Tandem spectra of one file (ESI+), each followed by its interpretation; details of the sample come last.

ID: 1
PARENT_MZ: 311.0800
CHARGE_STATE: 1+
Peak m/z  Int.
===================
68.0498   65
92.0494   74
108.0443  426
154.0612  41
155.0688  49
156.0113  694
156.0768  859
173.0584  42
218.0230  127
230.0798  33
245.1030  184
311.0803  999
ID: Level 2: Sulfadimethoxine | C12H14N4O4S | [M+H]+ | c1c(NS(=O)(=O)c2ccc(N)cc2)nc(OC)nc1OC Ambiguous: Sulfadoxine (COc1ncnc(NS(=O)(=O)c2ccc(N)cc2)c1OC) fits too. Class: Benzene and substituted derivatives. Observed at 218 s.
Peaks: 311.0803: C12H15N4O4S+ precursor; 245.1030: C12H13N4O2+; 218.0230: C6H8N3O4S+; 156.0768: C6H10N3O2+; 156.0113: C6H6NO2S+; 154.0612: C6H8N3O2+; 108.0443: C6H6NO+; 92.0494: C6H6N+

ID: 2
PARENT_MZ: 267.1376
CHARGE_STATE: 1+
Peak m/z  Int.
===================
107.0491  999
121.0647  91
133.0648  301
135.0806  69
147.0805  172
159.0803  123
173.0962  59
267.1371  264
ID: The ion is C18H19O2+. Observed at 222 s.
Peaks: 267.1371: C18H19O2+ precursor; 173.0962: C12H13O+; 159.0803: C11H11O+; 147.0805: C10H11O+; 135.0806: C9H11O+; 133.0648: C9H9O+; 121.0647: C8H9O+; 107.0491: C7H7O+

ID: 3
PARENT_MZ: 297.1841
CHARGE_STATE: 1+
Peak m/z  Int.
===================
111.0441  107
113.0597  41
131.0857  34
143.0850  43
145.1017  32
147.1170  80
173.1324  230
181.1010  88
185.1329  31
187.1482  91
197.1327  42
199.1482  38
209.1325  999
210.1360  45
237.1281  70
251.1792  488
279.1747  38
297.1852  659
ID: The ion is C20H25O2+. Observed at 246 s.
Peaks: 297.1852: C20H25O2+ precursor; 251.1792: C19H23+; 237.1281: C17H17O+; 209.1325: C16H17+; 197.1327: C15H17+; 187.1482: C14H19+; 181.1010: C14H13+; 173.1324: C13H17+; 147.1170: C11H15+; 143.0850: C11H11+; 113.0597: C6H9O2+; 111.0441: C6H7O2+

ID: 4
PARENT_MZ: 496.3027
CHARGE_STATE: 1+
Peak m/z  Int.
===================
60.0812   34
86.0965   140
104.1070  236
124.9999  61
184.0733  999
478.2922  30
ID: Lipid PC 15:0 (C23H46NO8P, [M+H]+); chains and positions are not fixed. Observed at 225 s.
Peaks: 184.0733: C5H15NO4P+; 124.9999: C2H6O4P+; 104.1070: C5H14NO+; 86.0965: C5H12N+

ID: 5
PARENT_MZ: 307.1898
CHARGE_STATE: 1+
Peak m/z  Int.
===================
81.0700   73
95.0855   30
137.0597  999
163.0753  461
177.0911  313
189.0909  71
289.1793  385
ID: The ion is C18H27O4+. Observed at 235 s.
Peaks: 289.1793: C18H25O3+; 189.0909: C12H13O2+; 177.0911: C11H13O2+; 163.0753: C10H11O2+; 137.0597: C8H9O2+; 81.0700: C6H9+

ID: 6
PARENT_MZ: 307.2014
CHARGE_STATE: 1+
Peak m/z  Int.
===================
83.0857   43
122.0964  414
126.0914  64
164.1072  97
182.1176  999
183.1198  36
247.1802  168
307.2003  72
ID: Ion formula probably C17H27N2O3+. Observed at 246 s.
Peaks: 307.2003: C17H27N2O3+ precursor; 247.1802: C15H23N2O+; 182.1176: C10H16NO2+; 164.1072: C10H14NO+; 126.0914: C7H12NO+; 122.0964: C8H12N+; 83.0857: C6H11+

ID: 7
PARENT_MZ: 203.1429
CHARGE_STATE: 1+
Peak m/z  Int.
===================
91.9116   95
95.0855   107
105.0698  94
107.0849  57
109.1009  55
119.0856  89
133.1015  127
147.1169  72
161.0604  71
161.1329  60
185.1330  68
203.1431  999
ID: The ion is C14H19O+. Observed at 223 s.
Peaks: 203.1431: C14H19O+ precursor; 185.1330: C14H17+; 161.1329: C12H17+; 147.1169: C11H15+; 133.1015: C10H13+; 119.0856: C9H11+; 109.1009: C8H13+; 107.0849: C8H11+; 105.0698: C8H9+; 95.0855: C7H11+

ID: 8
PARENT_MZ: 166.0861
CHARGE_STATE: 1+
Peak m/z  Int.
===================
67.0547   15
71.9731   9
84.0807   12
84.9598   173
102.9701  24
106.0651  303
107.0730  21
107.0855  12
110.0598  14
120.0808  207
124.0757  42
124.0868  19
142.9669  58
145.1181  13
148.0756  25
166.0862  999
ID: Ion C9H12NO2+, likely [M+H]+ of C9H11NO2; structure open. Observed at 211 s.
Possible structures for C9H11NO2 [M+H]+ (probability): 3-(4-Aminophenyl)propionic acid, Nc1ccc(CCC(=O)O)cc1, p=0.42; 3-(3-aminophenyl)propanoic acid, Nc1cccc(CCC(=O)O)c1, p=0.03; something else, p=0.55
Peaks: 166.0862: C9H12NO2+ precursor; 148.0756: C9H10NO+; 124.0757: C7H10NO+; 120.0808: C8H10N+; 110.0598: C6H8NO+; 107.0855: C8H11+; 106.0651: C7H8N+; 84.0807: C5H10N+; 67.0547: C5H7+

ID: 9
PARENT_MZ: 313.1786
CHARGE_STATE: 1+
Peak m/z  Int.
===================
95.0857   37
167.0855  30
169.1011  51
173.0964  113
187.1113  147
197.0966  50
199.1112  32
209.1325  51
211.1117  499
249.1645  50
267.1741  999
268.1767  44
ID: The ion is C20H25O3+. Observed at 229 s.
Peaks: 267.1741: C19H23O+; 249.1645: C19H21+; 211.1117: C15H15O+; 209.1325: C16H17+; 197.0966: C14H13O+; 187.1113: C13H15O+; 173.0964: C12H13O+; 169.1011: C13H13+

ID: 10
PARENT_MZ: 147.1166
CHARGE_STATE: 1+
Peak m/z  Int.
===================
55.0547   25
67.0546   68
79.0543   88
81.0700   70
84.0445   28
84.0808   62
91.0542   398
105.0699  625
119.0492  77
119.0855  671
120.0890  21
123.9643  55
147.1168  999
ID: The ion is C11H15+. Observed at 243 s.
Peaks: 147.1168: C11H15+ precursor; 119.0855: C9H11+; 105.0699: C8H9+; 91.0542: C7H7+; 81.0700: C6H9+; 79.0543: C6H7+; 67.0546: C5H7+

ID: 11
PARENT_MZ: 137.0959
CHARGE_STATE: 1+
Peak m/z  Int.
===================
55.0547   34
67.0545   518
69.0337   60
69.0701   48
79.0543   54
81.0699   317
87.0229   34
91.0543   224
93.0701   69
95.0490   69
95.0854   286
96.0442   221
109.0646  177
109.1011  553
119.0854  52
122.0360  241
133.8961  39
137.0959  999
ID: The ion is C9H13O+. Observed at 208 s.
Peaks: 137.0959: C9H13O+ precursor; 119.0854: C9H11+; 109.1011: C8H13+; 109.0646: C7H9O+; 95.0854: C7H11+; 95.0490: C6H7O+; 93.0701: C7H9+; 91.0543: C7H7+; 81.0699: C6H9+; 79.0543: C6H7+; 69.0701: C5H9+; 69.0337: C4H5O+; 67.0545: C5H7+; 55.0547: C4H7+

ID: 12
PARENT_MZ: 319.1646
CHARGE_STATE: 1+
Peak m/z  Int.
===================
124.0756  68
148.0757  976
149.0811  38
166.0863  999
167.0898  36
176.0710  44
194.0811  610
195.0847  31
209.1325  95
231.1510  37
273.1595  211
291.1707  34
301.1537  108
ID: Ion C17H23N2O4+, likely [M+H]+ of C17H22N2O4; structure open. Observed at 216 s.
Peaks: 301.1537: C17H21N2O3+; 273.1595: C16H21N2O2+; 209.1325: C16H17+; 194.0811: C10H12NO3+; 176.0710: C10H10NO2+; 166.0863: C9H12NO2+; 148.0757: C9H10NO+; 124.0756: C7H10NO+

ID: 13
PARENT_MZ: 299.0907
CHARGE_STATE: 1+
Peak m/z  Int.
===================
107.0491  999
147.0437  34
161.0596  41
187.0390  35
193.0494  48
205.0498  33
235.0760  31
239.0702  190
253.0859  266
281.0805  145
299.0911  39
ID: The ion is C17H15O5+. Observed at 210 s.
Peaks: 299.0911: C17H15O5+ precursor; 281.0805: C17H13O4+; 253.0859: C16H13O3+; 239.0702: C15H11O3+; 193.0494: C10H9O4+; 161.0596: C10H9O2+; 107.0491: C7H7O+

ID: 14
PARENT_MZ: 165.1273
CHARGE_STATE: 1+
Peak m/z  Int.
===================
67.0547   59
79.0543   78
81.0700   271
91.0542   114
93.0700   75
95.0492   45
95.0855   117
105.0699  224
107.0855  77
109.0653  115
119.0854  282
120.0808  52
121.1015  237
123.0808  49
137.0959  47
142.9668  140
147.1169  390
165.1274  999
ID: The ion is best explained as C11H17O+. Observed at 243 s.
Peaks: 165.1274: C11H17O+ precursor; 147.1169: C11H15+; 137.0959: C9H13O+; 123.0808: C8H11O+; 121.1015: C9H13+; 119.0854: C9H11+; 109.0653: C7H9O+; 107.0855: C8H11+; 105.0699: C8H9+; 95.0855: C7H11+; 95.0492: C6H7O+; 93.0700: C7H9+; 91.0542: C7H7+; 81.0700: C6H9+; 79.0543: C6H7+; 67.0547: C5H7+

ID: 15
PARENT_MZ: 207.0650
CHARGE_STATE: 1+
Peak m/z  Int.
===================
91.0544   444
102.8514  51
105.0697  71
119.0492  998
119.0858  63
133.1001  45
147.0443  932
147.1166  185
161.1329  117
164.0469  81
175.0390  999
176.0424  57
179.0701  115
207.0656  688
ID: [M+H-H2O]+, C11H12O5, COc1cc(C=CC(=O)O)cc(OC)c1O, Sinapic acid [level 2]. Compound class: Phenylpropanoids and polyketides / Cinnamic acids and derivatives. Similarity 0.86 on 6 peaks. Observed at 238 s.
Peaks: 207.0656: C11H11O4+ precursor; 179.0701: C10H11O3+; 175.0390: C10H7O3+; 147.0443: C9H7O2+ coumaroyl acylium; 119.0492: C8H7O+; 91.0544: C7H7+ benzyl/tropylium

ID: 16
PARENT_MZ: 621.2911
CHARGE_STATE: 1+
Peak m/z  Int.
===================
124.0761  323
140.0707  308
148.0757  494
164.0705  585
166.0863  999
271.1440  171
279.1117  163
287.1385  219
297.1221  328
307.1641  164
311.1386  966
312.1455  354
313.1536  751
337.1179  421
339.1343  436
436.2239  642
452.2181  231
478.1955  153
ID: Ion C33H41N4O8+, likely [M+H]+ of C33H40N4O8; structure open. Likely class: Tetrapyrroles and derivatives. Observed at 222 s.
Peaks: 478.1955: C26H28N3O6+; 452.2181: C25H30N3O5+; 436.2239: C25H30N3O4+; 339.1343: C19H19N2O4+; 337.1179: C19H17N2O4+; 313.1536: C18H21N2O3+; 312.1455: C15H22NO6+; 311.1386: C18H19N2O3+; 307.1641: C16H23N2O4+; 297.1221: C17H17N2O3+; 287.1385: C16H19N2O3+; 279.1117: C17H15N2O2+; 271.1440: C16H19N2O2+; 166.0863: C9H12NO2+; 164.0705: C9H10NO2+; 148.0757: C9H10NO+; 140.0707: C7H10NO2+; 124.0761: C7H10NO+

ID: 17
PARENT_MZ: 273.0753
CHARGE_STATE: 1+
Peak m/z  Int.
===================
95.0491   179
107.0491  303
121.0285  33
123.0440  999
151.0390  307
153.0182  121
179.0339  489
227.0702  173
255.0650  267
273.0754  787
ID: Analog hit: Dihydrodaidzein | O=C1c2ccc(O)cc2OCC1c1ccc(O)cc1 | [M+H]+ | delta +15.9949 | +O. Ion C15H13O5+, neutral C15H12O5. Likely change: an extra oxygen (hydroxylated or oxidized form). The scaffold is a hypothesis. Observed at 240 s.
Peaks: 273.0754: C15H13O5+ precursor; 255.0650: C15H11O4+; 227.0702: C14H11O3+; 179.0339: C9H7O4+; 153.0182: C7H5O4+; 151.0390: C8H7O3+; 123.0440: C7H7O2+; 121.0285: C7H5O2+; 107.0491: C7H7O+; 95.0491: C6H7O+

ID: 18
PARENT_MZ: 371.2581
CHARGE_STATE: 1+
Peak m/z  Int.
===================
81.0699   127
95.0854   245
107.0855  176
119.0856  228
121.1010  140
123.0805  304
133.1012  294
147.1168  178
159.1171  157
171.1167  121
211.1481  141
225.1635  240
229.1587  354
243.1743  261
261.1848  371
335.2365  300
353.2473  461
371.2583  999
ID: The ion is C24H35O3+. Likely class: Steroids and steroid derivatives. Observed at 245 s.
Possible structures for C24H38O5 [M+H-2H2O]+ (probability): 3-Dehydrocholic acid, CC(CCC(=O)O)C1CCC2C3C(O)CC4CC(=O)CCC4(C)C3CC(O)C12C, p=0.08; CC(CCC(=O)O)C1CCC2C3CCC4CC(O)CC(=O)C4(C)C3CC(O)C12C, p=0.07; something else, p=0.85
Peaks: 371.2583: C24H35O3+ precursor; 353.2473: C24H33O2+; 335.2365: C24H31O+; 261.1848: C17H25O2+; 243.1743: C17H23O+; 229.1587: C16H21O+; 225.1635: C17H21+; 211.1481: C16H19+; 171.1167: C13H15+; 159.1171: C12H15+; 147.1168: C11H15+; 133.1012: C10H13+; 123.0805: C8H11O+; 121.1010: C9H13+; 119.0856: C9H11+; 107.0855: C8H11+; 95.0854: C7H11+; 81.0699: C6H9+

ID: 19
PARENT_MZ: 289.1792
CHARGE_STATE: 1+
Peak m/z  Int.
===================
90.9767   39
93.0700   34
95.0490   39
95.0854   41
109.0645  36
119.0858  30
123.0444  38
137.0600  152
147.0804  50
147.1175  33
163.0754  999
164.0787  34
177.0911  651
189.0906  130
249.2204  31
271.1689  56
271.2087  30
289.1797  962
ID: The ion is C18H25O3+. Likely class: Prenol lipids. Observed at 235 s.
Peaks: 289.1797: C18H25O3+ precursor; 271.1689: C18H23O2+; 189.0906: C12H13O2+; 177.0911: C11H13O2+; 163.0754: C10H11O2+; 147.0804: C10H11O+; 137.0600: C8H9O2+; 95.0854: C7H11+

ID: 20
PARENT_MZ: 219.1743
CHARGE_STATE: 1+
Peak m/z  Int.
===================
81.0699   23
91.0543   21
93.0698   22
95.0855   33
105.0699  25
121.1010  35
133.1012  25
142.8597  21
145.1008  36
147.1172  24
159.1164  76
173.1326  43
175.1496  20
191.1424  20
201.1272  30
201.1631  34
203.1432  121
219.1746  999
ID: The ion is C15H23O+. Observed at 239 s.
Peaks: 219.1746: C15H23O+ precursor; 203.1432: C14H19O+; 201.1631: C15H21+; 191.1424: C13H19O+; 173.1326: C13H17+; 159.1164: C12H15+; 147.1172: C11H15+; 145.1008: C11H13+; 133.1012: C10H13+; 121.1010: C9H13+; 105.0699: C8H9+; 95.0855: C7H11+; 93.0698: C7H9+; 91.0543: C7H7+; 81.0699: C6H9+

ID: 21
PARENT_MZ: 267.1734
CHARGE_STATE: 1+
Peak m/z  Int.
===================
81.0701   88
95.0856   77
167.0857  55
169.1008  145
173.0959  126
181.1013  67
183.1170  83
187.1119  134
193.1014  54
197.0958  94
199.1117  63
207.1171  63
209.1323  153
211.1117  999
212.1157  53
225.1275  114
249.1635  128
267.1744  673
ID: The ion is C19H23O+. Observed at 229 s.
Peaks: 267.1744: C19H23O+ precursor; 249.1635: C19H21+; 225.1275: C16H17O+; 211.1117: C15H15O+; 209.1323: C16H17+; 207.1171: C16H15+; 199.1117: C14H15O+; 197.0958: C14H13O+; 193.1014: C15H13+; 187.1119: C13H15O+; 183.1170: C14H15+; 181.1013: C14H13+; 173.0959: C12H13O+; 169.1008: C13H13+; 167.0857: C13H11+; 95.0856: C7H11+; 81.0701: C6H9+

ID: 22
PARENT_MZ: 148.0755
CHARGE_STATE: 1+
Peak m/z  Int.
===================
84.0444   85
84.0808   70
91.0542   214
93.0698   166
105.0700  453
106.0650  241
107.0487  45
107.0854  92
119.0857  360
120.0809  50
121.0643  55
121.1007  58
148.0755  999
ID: The ion is C9H10NO+. Observed at 211 s.
Peaks: 148.0755: C9H10NO+ precursor; 121.0643: C8H9O+; 120.0809: C8H10N+; 107.0487: C7H7O+; 106.0650: C7H8N+; 105.0700: C8H9+; 93.0698: C7H9+; 91.0542: C7H7+; 84.0444: C4H6NO+

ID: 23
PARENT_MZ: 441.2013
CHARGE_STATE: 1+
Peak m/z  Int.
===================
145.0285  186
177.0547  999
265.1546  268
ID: Tentative: Diferuloyl putrescine (C24H28N2O6, [M+H]+), COc1cc(C=CC(=O)NCCCCNC(=O)C=Cc2ccc(O)c(OC)c2)ccc1O, or a close isomer. Class: Phenols. Observed at 221 s.
Peaks: 265.1546: C14H21N2O3+; 177.0547: C10H9O3+; 145.0285: C9H5O2+

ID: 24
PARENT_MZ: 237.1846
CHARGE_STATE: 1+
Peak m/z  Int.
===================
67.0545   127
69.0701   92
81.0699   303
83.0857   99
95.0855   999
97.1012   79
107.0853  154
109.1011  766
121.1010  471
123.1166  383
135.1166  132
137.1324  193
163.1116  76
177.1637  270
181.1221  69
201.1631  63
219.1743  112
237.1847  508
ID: The ion is C15H25O2+. Observed at 207 s.
Peaks: 237.1847: C15H25O2+ precursor; 219.1743: C15H23O+; 201.1631: C15H21+; 181.1221: C11H17O2+; 177.1637: C13H21+; 163.1116: C11H15O+; 137.1324: C10H17+; 135.1166: C10H15+; 123.1166: C9H15+; 121.1010: C9H13+; 109.1011: C8H13+; 107.0853: C8H11+; 97.1012: C7H13+; 95.0855: C7H11+; 83.0857: C6H11+; 81.0699: C6H9+; 69.0701: C5H9+; 67.0545: C5H7+

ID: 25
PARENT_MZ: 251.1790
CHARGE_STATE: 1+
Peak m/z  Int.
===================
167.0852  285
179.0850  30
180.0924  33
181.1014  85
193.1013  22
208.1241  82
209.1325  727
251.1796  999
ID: The ion is C19H23+. Observed at 246 s.
Peaks: 251.1796: C19H23+ precursor; 209.1325: C16H17+; 208.1241: C16H16+•; 181.1014: C14H13+; 179.0850: C14H11+; 167.0852: C13H11+

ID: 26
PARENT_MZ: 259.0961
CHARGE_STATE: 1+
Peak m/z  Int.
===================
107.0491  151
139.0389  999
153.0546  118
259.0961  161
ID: Ion C15H15O4+, likely [M+H]+ of C15H14O4; structure open. Observed at 212 s.
Possible structures for C15H14O4 [M+H]+ (probability): Apigeniflavan, Oc1ccc(C2CCc3c(O)cc(O)cc3O2)cc1, p=0.13; 5'-Hydroxyequol, Oc1ccc(C2COc3cc(O)cc(O)c3C2)cc1, p=0.11; something else, p=0.76
Peaks: 259.0961: C15H15O4+ precursor; 153.0546: C8H9O3+; 139.0389: C7H7O3+; 107.0491: C7H7O+

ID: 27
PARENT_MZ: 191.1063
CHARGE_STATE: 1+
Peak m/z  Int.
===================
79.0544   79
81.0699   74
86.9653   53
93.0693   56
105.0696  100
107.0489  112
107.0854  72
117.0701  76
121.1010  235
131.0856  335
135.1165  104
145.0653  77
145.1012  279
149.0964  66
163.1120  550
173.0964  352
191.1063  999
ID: The ion is C12H15O2+. Observed at 211 s.
Peaks: 191.1063: C12H15O2+ precursor; 173.0964: C12H13O+; 163.1120: C11H15O+; 149.0964: C10H13O+; 145.1012: C11H13+; 145.0653: C10H9O+; 135.1165: C10H15+; 131.0856: C10H11+; 121.1010: C9H13+; 117.0701: C9H9+; 107.0854: C8H11+; 107.0489: C7H7O+; 105.0696: C8H9+; 93.0693: C7H9+; 81.0699: C6H9+; 79.0544: C6H7+

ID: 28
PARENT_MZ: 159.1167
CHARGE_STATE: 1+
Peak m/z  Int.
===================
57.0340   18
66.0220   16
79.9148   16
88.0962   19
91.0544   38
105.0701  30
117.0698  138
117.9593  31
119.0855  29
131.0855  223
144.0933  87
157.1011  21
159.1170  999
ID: The ion is C12H15+. Observed at 242 s.
Peaks: 159.1170: C12H15+ precursor; 144.0933: C11H12+•; 131.0855: C10H11+; 119.0855: C9H11+; 117.0698: C9H9+; 105.0701: C8H9+; 91.0544: C7H7+

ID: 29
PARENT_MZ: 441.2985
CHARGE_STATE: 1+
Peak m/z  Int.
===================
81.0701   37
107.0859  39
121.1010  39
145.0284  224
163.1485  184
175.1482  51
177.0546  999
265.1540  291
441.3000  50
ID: Not annotated. Observed at 232 s.

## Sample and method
Organism: Mus musculus
Acquired on: Q Exactive
Preparation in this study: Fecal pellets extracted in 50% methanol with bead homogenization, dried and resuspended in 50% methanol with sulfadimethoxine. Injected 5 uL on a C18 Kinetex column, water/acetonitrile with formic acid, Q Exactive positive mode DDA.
Setting: normal light:dark cycle
Material: feces
Method: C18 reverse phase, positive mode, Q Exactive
Time: day 48
Social defeat: SD
Latitude and longitude as deposited: 40.10 N, 107.25 W
Treatment: vehicle (borate-buffered saline)
Strain: C57BL/6N
Project: ONR Primary - Stool
Repository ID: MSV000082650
